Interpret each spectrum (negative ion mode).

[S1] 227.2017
59.0135:999[C2H3O2-] 74.0434:43 148.9727:124 166.9834:189 178.7978:48 200.1610:48 227.2015:270[C14H27O2- (precursor)]
ID: C14H27O2-; most likely C14H28O2 as [M-H]-. No structure assigned. Class: Fatty Acyls. Eluted at 18.1 min. Energy setting: 35.
Chance of each structure for C14H28O2 [M-H]-: Dodecyl acetate, CCCCCCCCCCCCOC(C)=O, p=11%; Myristic acid, CCCCCCCCCCCCCC(=O)O, p=10%; not listed, p=79%

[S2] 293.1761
52.0000:179 72.0569:156 101.8927:210 115.8775:200 220.1462:363[C14H20O2-•] 221.1545:999[C14H21O2- (loss of C3H4O2)] 236.1047:652[C13H16O4-•] 258.0188:169
ID: Ion formula C17H25O4-; adduct and structure open. Eluted at 19.1 min. Energy setting: 35.

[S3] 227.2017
59.0135:999[C2H3O2-] 88.0639:43 119.0422:44 148.0253:41 148.9726:114 166.9832:150 227.2015:330[C14H27O2- (precursor)]
ID: C14H27O2-; most likely C14H28O2 as [M-H]-. No structure assigned. Class: Fatty Acyls. Eluted at 18.6 min. Energy setting: 35.
Chance of each structure for C14H28O2 [M-H]-: Dodecyl acetate, CCCCCCCCCCCCOC(C)=O, p=11%; Myristic acid, CCCCCCCCCCCCCC(=O)O, p=10%; not listed, p=79%

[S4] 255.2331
59.0135:999[C2H3O2-] 156.9901:44 255.2327:804[C16H31O2- (precursor)]
ID: Ion formula C16H31O2-; adduct and structure open. Eluted at 19.1 min. Energy setting: 35.
Chance of each structure for C16H32O2 [M-H]-: Tetradecyl acetate, CCCCCCCCCCCCCCOC(C)=O, p=13%; tetradecan-2-yl acetate, CCCCCCCCCCCCC(C)OC(C)=O, p=4%; tetradecan-5-yl acetate, CCCCCCCCCC(CCCC)OC(C)=O, p=3%; not listed, p=80%

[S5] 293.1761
52.0723:223 73.9755:214 157.9035:212 171.8523:191 192.1153:222[C12H16O2-•] 192.9024:201 220.1467:443[C14H20O2-•] 221.1542:999[C14H21O2- (loss of C3H4O2)] 236.1047:684[C13H16O4-•] 251.9289:239 287.0884:206
ID: Ion formula C17H25O4-; adduct and structure open. Eluted at 18.9 min. Energy setting: 35.

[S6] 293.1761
78.0026:217 102.0075:232 159.8453:183 193.0334:213 220.1466:709[C14H20O2-•] 221.1542:999[C14H21O2- (loss of C3H4O2)] 236.1050:609[C13H16O4-•]
ID: Ion formula C17H25O4-; adduct and structure open. Eluted at 18.8 min. Energy setting: 35.

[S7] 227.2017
52.9461:50 59.0135:999[C2H3O2-] 68.9955:47 148.9725:97 166.9833:219 184.0632:46 227.2010:307[C14H27O2- (precursor)]
ID: C14H27O2-; most likely C14H28O2 as [M-H]-. No structure assigned. Class: Fatty Acyls. Eluted at 18.1 min. Energy setting: 35.
Chance of each structure for C14H28O2 [M-H]-: Dodecyl acetate, CCCCCCCCCCCCOC(C)=O, p=11%; Myristic acid, CCCCCCCCCCCCCC(=O)O, p=10%; not listed, p=79%

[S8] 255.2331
59.0135:999[C2H3O2-] 255.2326:849[C16H31O2- (precursor)]
ID: Ion formula C16H31O2-; adduct and structure open. Eluted at 18.8 min. Energy setting: 35.
Chance of each structure for C16H32O2 [M-H]-: Tetradecyl acetate, CCCCCCCCCCCCCCOC(C)=O, p=14%; tetradecan-2-yl acetate, CCCCCCCCCCCCC(C)OC(C)=O, p=4%; tetradecan-7-yl acetate, CCCCCCCC(CCCCCC)OC(C)=O, p=3%; not listed, p=79%

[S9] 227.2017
59.0135:999[C2H3O2-] 79.9427:44 148.9727:73 166.9834:285 227.2015:283[C14H27O2- (precursor)]
ID: C14H27O2-; most likely C14H28O2 as [M-H]-. No structure assigned. Class: Fatty Acyls. Eluted at 18.8 min. Energy setting: 35.
Chance of each structure for C14H28O2 [M-H]-: Dodecyl acetate, CCCCCCCCCCCCOC(C)=O, p=11%; Myristic acid, CCCCCCCCCCCCCC(=O)O, p=10%; not listed, p=79%

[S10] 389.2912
59.0135:999[C2H3O2-] 108.9854:65 192.9583:96 233.0386:88 333.8635:89
ID: Ion formula C21H41O6-; adduct and structure open. Eluted at 19.1 min. Energy setting: 35.

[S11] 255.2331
59.0135:999[C2H3O2-] 156.9901:75 255.2327:823[C16H31O2- (precursor)]
ID: Ion formula C16H31O2-; adduct and structure open. Eluted at 18.1 min. Energy setting: 35.
Chance of each structure for C16H32O2 [M-H]-: Tetradecyl acetate, CCCCCCCCCCCCCCOC(C)=O, p=13%; tetradecan-2-yl acetate, CCCCCCCCCCCCC(C)OC(C)=O, p=3%; not listed, p=84%

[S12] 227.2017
57.8969:46 59.0135:999[C2H3O2-] 110.0001:49 112.1154:47 138.9523:55 148.9726:104 166.9833:188 192.2168:46 227.2013:257[C14H27O2- (precursor)]
ID: C14H27O2-; most likely C14H28O2 as [M-H]-. No structure assigned. Class: Fatty Acyls. Eluted at 18.5 min. Energy setting: 35.
Chance of each structure for C14H28O2 [M-H]-: Dodecyl acetate, CCCCCCCCCCCCOC(C)=O, p=11%; Myristic acid, CCCCCCCCCCCCCC(=O)O, p=10%; not listed, p=79%

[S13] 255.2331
59.0135:999[C2H3O2-] 255.2326:710[C16H31O2- (precursor)]
ID: Ion formula C16H31O2-; adduct and structure open. Eluted at 18.8 min. Energy setting: 35.
Chance of each structure for C16H32O2 [M-H]-: Tetradecyl acetate, CCCCCCCCCCCCCCOC(C)=O, p=14%; tetradecan-2-yl acetate, CCCCCCCCCCCCC(C)OC(C)=O, p=4%; tetradecan-5-yl acetate, CCCCCCCCCC(CCCC)OC(C)=O, p=3%; not listed, p=79%

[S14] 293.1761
58.0089:269 58.0502:276 67.9671:229 100.8748:249 149.9747:249 220.1458:382[C14H20O2-•] 221.1542:999[C14H21O2- (loss of C3H4O2)] 222.7408:237 236.1047:692[C13H16O4-•]
ID: Ion formula C17H25O4-; adduct and structure open. Eluted at 18.2 min. Energy setting: 35.

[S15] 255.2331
59.0135:999[C2H3O2-] 156.9903:53 255.2327:753[C16H31O2- (precursor)]
ID: Ion formula C16H31O2-; adduct and structure open. Eluted at 18.2 min. Energy setting: 35.
Chance of each structure for C16H32O2 [M-H]-: Tetradecyl acetate, CCCCCCCCCCCCCCOC(C)=O, p=13%; tetradecan-2-yl acetate, CCCCCCCCCCCCC(C)OC(C)=O, p=3%; not listed, p=84%

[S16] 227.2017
59.0135:999[C2H3O2-] 62.9474:45 92.0894:43 109.8657:49 148.9729:106 166.9834:229 227.2011:264[C14H27O2- (precursor)]
ID: C14H27O2-; most likely C14H28O2 as [M-H]-. No structure assigned. Eluted at 18.3 min. Energy setting: 35.
Chance of each structure for C14H28O2 [M-H]-: Dodecyl acetate, CCCCCCCCCCCCOC(C)=O, p=11%; Myristic acid, CCCCCCCCCCCCCC(=O)O, p=10%; not listed, p=79%

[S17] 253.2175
59.0134:83[C2H3O2-] 98.1092:77 154.0853:82 253.2169:999[C16H29O2- (precursor)]
ID: Ion formula C16H29O2-; adduct and structure open. Eluted at 19.0 min. Energy setting: 35.
Chance of each structure for C16H30O2 [M-H]-: 11Z-Tetradecenyl acetate, CCC=CCCCCCCCCCCOC(C)=O, p=25%; 12-methyltridec-11-enyl acetate, CC(=O)OCCCCCCCCCCC=C(C)C, p=3%; not listed, p=72%

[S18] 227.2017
59.0135:999[C2H3O2-] 63.9351:50 148.9727:83 166.9830:191 227.2011:247[C14H27O2- (precursor)]
ID: C14H27O2-; most likely C14H28O2 as [M-H]-. No structure assigned. Eluted at 18.9 min. Energy setting: 35.
Chance of each structure for C14H28O2 [M-H]-: Dodecyl acetate, CCCCCCCCCCCCOC(C)=O, p=11%; Myristic acid, CCCCCCCCCCCCCC(=O)O, p=10%; not listed, p=79%

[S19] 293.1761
122.8941:228 140.0584:294 158.2061:192 220.1465:461[C14H20O2-•] 221.1548:999[C14H21O2- (loss of C3H4O2)] 236.1042:406[C13H16O4-•]
ID: Ion formula C17H25O4-; adduct and structure open. Eluted at 18.4 min. Energy setting: 35.

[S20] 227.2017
59.0135:999[C2H3O2-] 148.0253:47 148.9726:89 166.9836:195 224.2809:44 227.2014:248[C14H27O2- (precursor)]
ID: C14H27O2-; most likely C14H28O2 as [M-H]-. No structure assigned. Class: Fatty Acyls. Eluted at 19.0 min. Energy setting: 35.
Chance of each structure for C14H28O2 [M-H]-: Dodecyl acetate, CCCCCCCCCCCCOC(C)=O, p=11%; Myristic acid, CCCCCCCCCCCCCC(=O)O, p=10%; not listed, p=79%

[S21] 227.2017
59.0135:999[C2H3O2-] 88.8731:52 98.9142:45 148.9729:66 166.9834:219 168.2081:48 184.8835:47 227.2017:289[C14H27O2- (precursor)]
ID: C14H27O2-; most likely C14H28O2 as [M-H]-. No structure assigned. Class: Fatty Acyls. Eluted at 18.4 min. Energy setting: 35.
Chance of each structure for C14H28O2 [M-H]-: Dodecyl acetate, CCCCCCCCCCCCOC(C)=O, p=11%; Myristic acid, CCCCCCCCCCCCCC(=O)O, p=10%; not listed, p=79%

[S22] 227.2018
59.0135:999[C2H3O2-] 62.8854:43 75.8962:45 148.9726:72 166.9834:248 211.1273:45 227.2009:284[C14H27O2- (precursor)]
ID: C14H27O2-; most likely C14H28O2 as [M-H]-. No structure assigned. Class: Fatty Acyls. Eluted at 18.7 min. Energy setting: 35.
Chance of each structure for C14H28O2 [M-H]-: Dodecyl acetate, CCCCCCCCCCCCOC(C)=O, p=11%; Myristic acid, CCCCCCCCCCCCCC(=O)O, p=10%; not listed, p=79%

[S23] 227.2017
59.0135:999[C2H3O2-] 62.9105:40 148.9727:86 166.9832:236 200.0287:55 227.2012:298[C14H27O2- (precursor)]
ID: C14H27O2-; most likely C14H28O2 as [M-H]-. No structure assigned. Class: Fatty Acyls. Eluted at 18.2 min. Energy setting: 35.
Chance of each structure for C14H28O2 [M-H]-: Dodecyl acetate, CCCCCCCCCCCCOC(C)=O, p=11%; Myristic acid, CCCCCCCCCCCCCC(=O)O, p=10%; not listed, p=79%

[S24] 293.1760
84.9696:182 85.9011:187 149.9976:358 150.0040:300 150.0099:217 220.1460:460[C14H20O2-•] 221.1539:999[C14H21O2- (loss of C3H4O2)] 236.1051:345[C13H16O4-•]
ID: Ion formula C17H25O4-; adduct and structure open. Eluted at 18.3 min. Energy setting: 35.

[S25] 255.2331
59.0135:999[C2H3O2-] 156.9902:40 255.2327:729[C16H31O2- (precursor)]
ID: C16H31O2-; most likely C16H32O2 as [M-H]-. No structure assigned. Class: Fatty Acyls. Eluted at 18.5 min. Energy setting: 35.
Chance of each structure for C16H32O2 [M-H]-: Palmitic acid, CCCCCCCCCCCCCCCC(=O)O, p=30%; Tetradecyl acetate, CCCCCCCCCCCCCCOC(C)=O, p=7%; not listed, p=63%

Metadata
Species: Vibrio cholerae
Instrument: Thermo Fusion Orbitrap
Sample: strain: N16961 background; method: hilic neg; material: bacterial cells; factor: mutanat; sample source: Bacterial origin
Dataset: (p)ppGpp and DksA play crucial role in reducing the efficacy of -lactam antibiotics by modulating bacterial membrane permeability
